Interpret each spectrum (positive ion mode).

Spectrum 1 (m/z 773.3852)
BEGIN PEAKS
286.1397=1.00 C12H20N3O5+
171.0764=0.79 C7H11N2O3+
116.0707=0.44 C5H10NO2+
86.0601=0.41 C4H8NO+
173.0922=0.35 C7H13N2O3+
143.0815=0.26 C6H11N2O2+
188.1027=0.19 C7H14N3O3+
70.0654=0.18 C4H8N+
86.0966=0.15 C5H12N+
120.0810=0.13 C8H10N+
256.1663=0.07 C12H22N3O3+
284.1601=0.07 C13H22N3O4+
177.1026=0.07 C10H13N2O+
260.1237=0.05 C10H18N3O5+
68.0499=0.05 C4H6N+
460.2549=0.04
313.1896=0.03
158.9474=0.03
56.9644=0.02
END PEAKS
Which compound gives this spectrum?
C36H53N8O11+; most likely C36H52N8O11 as [M+H]+. No structure assigned. Class: Carboxylic acids and derivatives. tR 5.1 min.

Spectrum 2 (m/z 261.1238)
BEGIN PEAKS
261.1235=1.00 C14H17N2O3+ precursor
136.0758=0.90 C8H10NO+ tyrosine immonium
70.0655=0.77 C4H8N+ pyrrolinium (proline/pyrrolidine immonium)
107.0492=0.23 C7H7O+ hydroxybenzyl
155.0815=0.15 C7H11N2O2+ (piece *C1N=C(O)C2CCCN2C1=O)
98.0601=0.14 C5H8NO+
233.1286=0.09 C13H17N2O2+
147.0438=0.06 C9H7O2+
154.0736=0.05
194.9409=0.03
113.0710=0.03 C5H9N2O+
119.0490=0.02 C8H7O+
91.8887=0.02
188.1069=0.02 C12H14NO+
END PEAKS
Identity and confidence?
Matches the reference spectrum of cyclo(tyrosyl-prolyl). Formula C14H16N2O3, ion [M+H]+, structure O=C1C(Cc2ccc(O)cc2)N=C(O)C2CCCN12. Belongs to Organic acids and derivatives / Carboxylic acids and derivatives. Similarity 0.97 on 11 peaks. tR 3.1 min.

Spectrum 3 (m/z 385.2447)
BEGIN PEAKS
70.0655=1.00 C4H8N+
229.1549=0.98 C11H21N2O3+
127.0866=0.26 C6H11N2O+
215.1393=0.23 C10H19N2O3+
155.0816=0.21 C7H11N2O2+
286.1761=0.17 C13H24N3O4+
72.0811=0.12 C4H10N+
183.1492=0.09 C10H19N2O+
86.0964=0.07 C5H12N+
272.1613=0.04 C12H22N3O4+
254.1499=0.04
385.2442=0.04 C18H33N4O5+ precursor
157.0976=0.03
269.9935=0.02
269.1506=0.02
169.1329=0.02
END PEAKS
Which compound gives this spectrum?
C18H33N4O5+; most likely C18H32N4O5 as [M+H]+. No structure assigned. Class: Polypeptides. tR 3.2 min.
Candidates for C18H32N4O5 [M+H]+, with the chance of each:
  0.04 CC(C)CC(NC(=O)C1CCCN1C(=O)CNC(=O)C(N)C(C)C)C(=O)O (in silico)
  0.04 CCC(C)C(NC(=O)C1CCCN1C(=O)CNC(=O)C(N)C(C)C)C(=O)O (in silico)
  0.03 CCC(C)C(NC(=O)C1CCCN1C(=O)C(NC(=O)CN)C(C)C)C(=O)O (in silico)
  0.89 not listed

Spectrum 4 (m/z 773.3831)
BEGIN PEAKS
286.1399=1.00 C12H20N3O5+
171.0765=0.95 C7H11N2O3+
86.0601=0.76 C4H8NO+
116.0705=0.50 C5H10NO2+
173.0924=0.47 C7H13N2O3+
143.0816=0.43 C6H11N2O2+
70.0655=0.35 C4H8N+
86.0964=0.33 C5H12N+
260.1244=0.31 C10H18N3O5+
188.1030=0.25 C7H14N3O3+
120.0805=0.18 C8H10N+
177.1017=0.11 C10H13N2O+
189.0872=0.10 C7H13N2O4+
284.1591=0.09
256.1666=0.08
460.2565=0.08 C23H34N5O5+
149.0935=0.07
220.7613=0.07
108.9394=0.07
324.1468=0.06
143.1326=0.06
END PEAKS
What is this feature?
C36H53N8O11+; most likely C36H52N8O11 as [M+H]+. No structure assigned. Class: Carboxylic acids and derivatives. tR 5.1 min.

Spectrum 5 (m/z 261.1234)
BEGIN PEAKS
120.0807=1.00 C8H10N+
261.1234=0.74 C14H17N2O3+ precursor
86.0601=0.28
114.0549=0.17 C5H8NO2+
233.1284=0.06 C13H17N2O2+
170.0685=0.05
170.0962=0.02
68.0498=0.02
131.0491=0.02 C9H7O+
END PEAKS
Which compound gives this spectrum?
C14H16N2O3, [M+H]+: cyclo(Phe-4-Hyp) or an isomer (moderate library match). O=C1NC(Cc2ccccc2)C(=O)N2CC(O)CC12 Ambiguous: cyclo(-L-Phe-D-6-Hyp) (O=C1C(Cc2ccccc2)NC(=O)C2(O)CCCN12) fits too. Compound class: Carboxylic acids and derivatives. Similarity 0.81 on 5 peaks. tR 4.1 min.

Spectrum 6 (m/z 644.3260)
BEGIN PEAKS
189.0870=1.00 C7H13N2O4+
86.0602=0.34 C4H8NO+
72.0811=0.33 C4H10N+
86.0966=0.32 C5H12N+
187.0715=0.30 C7H11N2O4+
227.1395=0.20 C11H19N2O3+
255.1348=0.18
70.0655=0.16 C4H8N+
159.0765=0.13 C6H11N2O3+
143.1179=0.13 C7H15N2O+
286.1394=0.12 C12H20N3O5+
456.2446=0.11
428.2495=0.10
171.1128=0.10 C8H15N2O2+
343.1608=0.09
102.0548=0.08 C4H8NO2+
228.1343=0.08 C10H18N3O3+
141.0660=0.07 C6H9N2O2+
129.1019=0.06 C6H13N2O+
157.0975=0.06 C7H13N2O2+
354.2016=0.06 C17H28N3O5+
197.1649=0.05 C11H21N2O+
244.0930=0.05 C9H14N3O5+
183.1132=0.05 C9H15N2O2+
225.1602=0.05 C12H21N2O2+
171.0768=0.04 C7H11N2O3+
84.0807=0.04 C5H10N+
91.8868=0.04
127.0866=0.04
241.1195=0.04
357.1785=0.04
339.1666=0.04
282.1819=0.03
302.1715=0.03
174.1237=0.03
240.1340=0.03
END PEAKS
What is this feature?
C27H46N7O11+; most likely C27H45N7O11 as [M+H]+. No structure assigned. tR 3.2 min.

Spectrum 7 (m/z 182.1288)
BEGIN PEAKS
182.1288=1.00 C9H16N3O+ precursor
139.0740=0.16 C6H9N3O+•
126.0662=0.15 C5H8N3O+
140.0818=0.07 C6H10N3O+
124.0506=0.02 C5H6N3O+
112.1122=0.01 C7H14N+
154.1339=0.01 C8H16N3+
112.9666=0.01
136.0759=0.01 C8H10NO+
112.0866=0.01
91.8869=0.01
98.0603=0.01
END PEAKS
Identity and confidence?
The ion is C9H16N3O+. tR 3.3 min.

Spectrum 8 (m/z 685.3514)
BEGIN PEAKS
70.0655=1.00 C4H8N+
171.0764=0.59 C7H11N2O3+
86.0601=0.37 C4H8NO+
141.1024=0.36 C7H13N2O+
169.0971=0.32 C8H13N2O2+
226.1199=0.20 C12H18O4+•
72.0811=0.18 C4H10N+
515.2462=0.18 C21H35N6O9+
155.0817=0.15 C7H11N2O2+
143.0818=0.15 C6H11N2O2+
127.0866=0.15 C6H11N2O+
339.1674=0.14
345.1796=0.14 C17H23N5O3+•
143.1180=0.13 C7H15N2O+
129.1023=0.13 C6H13N2O+
268.1302=0.12
230.1147=0.11 C10H12N7+
86.0965=0.09 C5H12N+
311.1713=0.08 C14H23N4O4+
228.0979=0.07 C9H14N3O4+
159.0763=0.07 C6H11N2O3+
396.1909=0.07
614.0391=0.07
227.1018=0.07 C10H15N2O4+
115.0871=0.07 C5H11N2O+
284.1230=0.07
197.0253=0.06
445.2498=0.06
454.8694=0.06
199.1071=0.06 C9H15N2O3+
461.9252=0.06
112.9853=0.06
84.0808=0.06 C5H10N+
END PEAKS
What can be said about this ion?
The ion is C29H49N8O11+. Another ion of the same compound would help confirm this. tR 3.2 min.

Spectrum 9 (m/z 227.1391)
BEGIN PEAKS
227.1391=1.00 C11H19N2O3+ precursor
86.0965=0.56 C5H12N+
86.0602=0.18 C4H8NO+
114.0550=0.12 C5H8NO2+
199.1441=0.07 C10H19N2O2+
136.1122=0.04 C9H14N+
114.0913=0.03 C6H12NO+
68.0498=0.03 C4H6N+
153.1388=0.02
181.1335=0.02
110.0715=0.01
END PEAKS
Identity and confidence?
The ion is C11H19N2O3+. Class: Carboxylic acids and derivatives. tR 3.2 min.

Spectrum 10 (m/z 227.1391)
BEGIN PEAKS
86.0965=1.00 C5H12N+
227.1391=0.95 C11H19N2O3+ precursor
86.0602=0.17 C4H8NO+
114.0550=0.16 C5H8NO2+
181.1337=0.13 C10H17N2O+
199.1443=0.09 C10H19N2O2+
113.0709=0.09 C5H9N2O+
153.1388=0.07 C9H17N2+
68.0499=0.07 C4H6N+
69.0702=0.04
136.1120=0.03
209.1274=0.03
110.0712=0.03
70.0654=0.02
END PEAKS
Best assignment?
C11H19N2O3+; most likely C11H18N2O3 as [M+H]+. No structure assigned. Class: Carboxylic acids and derivatives. tR 3.1 min.
Candidates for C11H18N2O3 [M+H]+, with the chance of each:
  0.27 CC(C)CC1NC(=O)C2C(O)CCN2C1=O
  0.12 cyclo(L-Leu-L-4-Hyp), CC(C)CC1NC(=O)C2CC(O)CN2C1=O
  0.09 cyclo(2-Hydroxy-Pro-Leu), CC(C)CC1NC(=O)C2(O)CCCN2C1=O
  0.06 CCC(C)C1NC(=O)C2C(O)CCN2C1=O
  0.06 CC(C)CC1N=C(O)C2CCC(O)N2C1=O
  0.40 not listed

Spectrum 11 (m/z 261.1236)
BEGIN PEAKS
261.1235=1.00 C14H17N2O3+ precursor
136.0757=0.88 C8H10NO+ tyrosine immonium
70.0654=0.79 C4H8N+ pyrrolinium (proline/pyrrolidine immonium)
107.0491=0.22 C7H7O+ hydroxybenzyl
98.0600=0.14 C5H8NO+
155.0815=0.13 C7H11N2O2+ (piece *C1N=C(O)C2CCCN2C1=O)
233.1286=0.10 C13H17N2O2+
147.0440=0.06 C9H7O2+
154.0739=0.06
120.0808=0.05
113.0705=0.03 C5H9N2O+
194.9402=0.03
86.0600=0.02
END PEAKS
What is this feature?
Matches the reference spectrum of cyclo(tyrosyl-prolyl). Formula C14H16N2O3, ion [M+H]+, structure O=C1C(Cc2ccc(O)cc2)N=C(O)C2CCCN12. No standard was run, so an isomer is possible. Class: Carboxylic acids and derivatives. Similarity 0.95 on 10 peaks. tR 3.0 min.

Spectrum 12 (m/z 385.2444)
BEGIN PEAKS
215.1392=1.00 C10H19N2O3+
70.0654=0.98 C4H8N+
229.1549=0.50 C11H21N2O3+
127.0866=0.31 C6H11N2O+
155.0815=0.31 C7H11N2O2+
272.1609=0.25 C12H22N3O4+
86.0966=0.16 C5H12N+
286.1758=0.11 C13H24N3O4+
72.0811=0.08 C4H10N+
169.1331=0.06 C9H17N2O+
385.2449=0.05 C18H33N4O5+ precursor
91.8885=0.04
183.1490=0.04
215.1179=0.03
171.1128=0.03
254.1488=0.03
143.1180=0.03
339.2389=0.03
215.1608=0.02
215.1701=0.02
END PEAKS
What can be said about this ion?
C18H33N4O5+; most likely C18H32N4O5 as [M+H]+. No structure assigned. Class: Polypeptides. tR 3.1 min.
Candidates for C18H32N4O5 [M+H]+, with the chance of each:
  0.11 CC(C)CC(N)C(=O)NCC(=O)N1CCCC1C(=O)NC(C(=O)O)C(C)C (in silico)
  0.09 CCC(C)C(N)C(=O)NCC(=O)N1CCCC1C(=O)NC(C(=O)O)C(C)C (in silico)
  0.80 not listed

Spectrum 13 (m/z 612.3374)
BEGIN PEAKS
70.0654=1.00 C4H8N+
169.1335=0.95 C9H17N2O+
442.2296=0.69 C19H32N5O7+
171.0765=0.66 C7H11N2O3+
272.1605=0.60 C12H22N3O4+
197.1283=0.41 C10H17N2O2+
86.0601=0.33 C4H8NO+
339.2029=0.32 C16H27N4O4+
367.1979=0.22 C17H27N4O5+
155.0814=0.22 C7H11N2O2+
143.0816=0.19 C6H11N2O2+
127.0865=0.18 C6H11N2O+
268.1290=0.16 C12H18N3O4+
143.1177=0.15 C7H15N2O+
254.1495=0.09 C12H20N3O3+
175.1073=0.09 C7H15N2O3+
72.0811=0.09 C4H10N+
329.1821=0.08 C14H25N4O5+
86.0965=0.07 C5H12N+
226.1555=0.07 C11H20N3O2+
183.0767=0.04
129.1022=0.04
75.0557=0.02
68.0499=0.02
272.1904=0.02
171.1121=0.02
END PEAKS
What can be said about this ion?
C27H46N7O9+; most likely C27H45N7O9 as [M+H]+. No structure assigned. Class: Polypeptides. tR 3.4 min.

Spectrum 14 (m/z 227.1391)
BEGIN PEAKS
227.1391=1.00 C11H19N2O3+ precursor
86.0965=0.81 C5H12N+
86.0601=0.45 C4H8NO+
181.1335=0.32 C10H17N2O+
153.1386=0.25 C9H17N2+
68.0498=0.22 C4H6N+
70.0654=0.11 C4H8N+
209.1284=0.08 C11H17N2O2+
199.1440=0.08 C10H19N2O2+
114.0550=0.06 C5H8NO2+
124.1120=0.04 C8H14N+
114.0913=0.02
136.1121=0.02
END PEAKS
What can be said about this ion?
C11H19N2O3+; most likely C11H18N2O3 as [M+H]+. No structure assigned. Class: Carboxylic acids and derivatives. tR 3.4 min.
Candidates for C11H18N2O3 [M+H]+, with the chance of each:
  0.27 CC(C)CC1NC(=O)C2C(O)CCN2C1=O
  0.12 cyclo(L-Leu-L-4-Hyp), CC(C)CC1NC(=O)C2CC(O)CN2C1=O
  0.09 cyclo(2-Hydroxy-Pro-Leu), CC(C)CC1NC(=O)C2(O)CCCN2C1=O
  0.06 CCC(C)C1NC(=O)C2C(O)CCN2C1=O
  0.06 CC(C)CC1N=C(O)C2CCC(O)N2C1=O
  0.40 not listed

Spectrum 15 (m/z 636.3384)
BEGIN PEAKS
70.0654=1.00 C4H8N+
215.1391=0.86 C10H19N2O3+
272.1606=0.33 C12H22N3O4+
127.0864=0.30 C6H11N2O+
155.0815=0.28 C7H11N2O2+
337.1871=0.20 C16H25N4O4+
169.1335=0.20 C9H17N2O+
266.1137=0.12 C12H16N3O4+
422.2030=0.10 C19H28N5O6+
365.1826=0.07 C17H25N4O5+
91.8873=0.06
72.0810=0.04 C4H10N+
86.0599=0.03
86.0967=0.03
394.2083=0.03
226.1547=0.03
254.1494=0.03
171.0767=0.03
173.0924=0.02
END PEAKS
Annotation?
C29H46N7O9+; most likely C29H45N7O9 as [M+H]+. No structure assigned. Class: Polypeptides. tR 4.9 min.
Candidates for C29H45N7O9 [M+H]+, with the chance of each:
  0.15 CC(C)C(NC(=O)C1CCCN1C(=O)CNC(=O)C(NC(=O)C1CCCN1C(=O)CNC(=O)C1CCC(=O)N1)C(C)C)C(=O)O (in silico)
  0.85 not listed

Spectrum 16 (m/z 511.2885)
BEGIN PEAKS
70.0654=1.00 C4H8N+
183.1492=0.70 C10H19N2O+
311.2078=0.24 C15H27N4O3+
226.1188=0.22 C10H16N3O3+
173.0922=0.15 C7H13N2O3+
396.2252=0.11
155.0814=0.10 C7H11N2O2+
339.2032=0.09 C16H27N4O4+
127.0869=0.07 C6H11N2O+
116.0710=0.07 C5H10NO2+
211.1444=0.06 C11H19N2O2+
240.1710=0.06 C12H22N3O2+
368.2295=0.06 C17H30N5O4+
86.0966=0.06 C5H12N+
268.1663=0.05 C13H22N3O3+
383.2285=0.05 C18H31N4O5+
115.0866=0.03
172.1079=0.03
229.1552=0.03
86.0599=0.02
286.1760=0.02
101.0710=0.02
END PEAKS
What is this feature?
C23H39N6O7+; most likely C23H38N6O7 as [M+H]+. No structure assigned. Class: Polypeptides. tR 3.1 min.

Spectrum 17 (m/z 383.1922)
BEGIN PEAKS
70.0654=1.00 C4H8N+
215.1391=0.32 C10H19N2O3+
337.1870=0.15 C16H25N4O4+
169.1335=0.14 C9H17N2O+
266.1135=0.13 C12H16N3O4+
127.0866=0.04 C6H11N2O+
155.0816=0.04 C7H11N2O2+
86.0965=0.03
169.0605=0.02
183.0763=0.02
84.0445=0.02
END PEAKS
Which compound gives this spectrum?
C17H27N4O6+; most likely C17H26N4O6 as [M+H]+. No structure assigned. Class: Polypeptides. tR 3.3 min.
Candidates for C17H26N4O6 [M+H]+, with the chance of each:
  0.20 CC(C)C(NC(=O)C1CCCN1C(=O)CNC(=O)C1CCC(=O)N1)C(=O)O (in silico)
  0.80 not listed

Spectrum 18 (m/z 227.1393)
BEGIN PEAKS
227.1391=1.00 C11H19N2O3+ precursor
86.0965=0.88 C5H12N+
86.0602=0.21 C4H8NO+
181.1337=0.20 C10H17N2O+
114.0551=0.13 C5H8NO2+
113.0710=0.10 C5H9N2O+
199.1441=0.09 C10H19N2O2+
68.0498=0.09 C4H6N+
153.1388=0.09 C9H17N2+
69.0702=0.05 C5H9+
110.0715=0.05
156.0768=0.04
209.1292=0.03
136.1122=0.03
70.0655=0.03
164.0822=0.02
210.0880=0.02
124.1121=0.02
END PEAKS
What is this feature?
C11H19N2O3+; most likely C11H18N2O3 as [M+H]+. No structure assigned. Class: Carboxylic acids and derivatives. tR 3.0 min.
Candidates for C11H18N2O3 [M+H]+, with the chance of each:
  0.27 CC(C)CC1NC(=O)C2C(O)CCN2C1=O
  0.12 cyclo(L-Leu-L-4-Hyp), CC(C)CC1NC(=O)C2CC(O)CN2C1=O
  0.09 cyclo(2-Hydroxy-Pro-Leu), CC(C)CC1NC(=O)C2(O)CCCN2C1=O
  0.06 CCC(C)C1NC(=O)C2C(O)CCN2C1=O
  0.06 CC(C)CC1N=C(O)C2CCC(O)N2C1=O
  0.40 not listed

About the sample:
Instrument: Q Exactive
Preparation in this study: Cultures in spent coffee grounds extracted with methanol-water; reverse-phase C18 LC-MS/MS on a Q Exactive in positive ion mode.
Extract: methanol-water 4:1
Time: 8 days
Method: C18 positive mode Q Exactive
Material: spent coffee grounds
Run type: medium control
Title: Paenibacillus in spent coffee grounds
Accession: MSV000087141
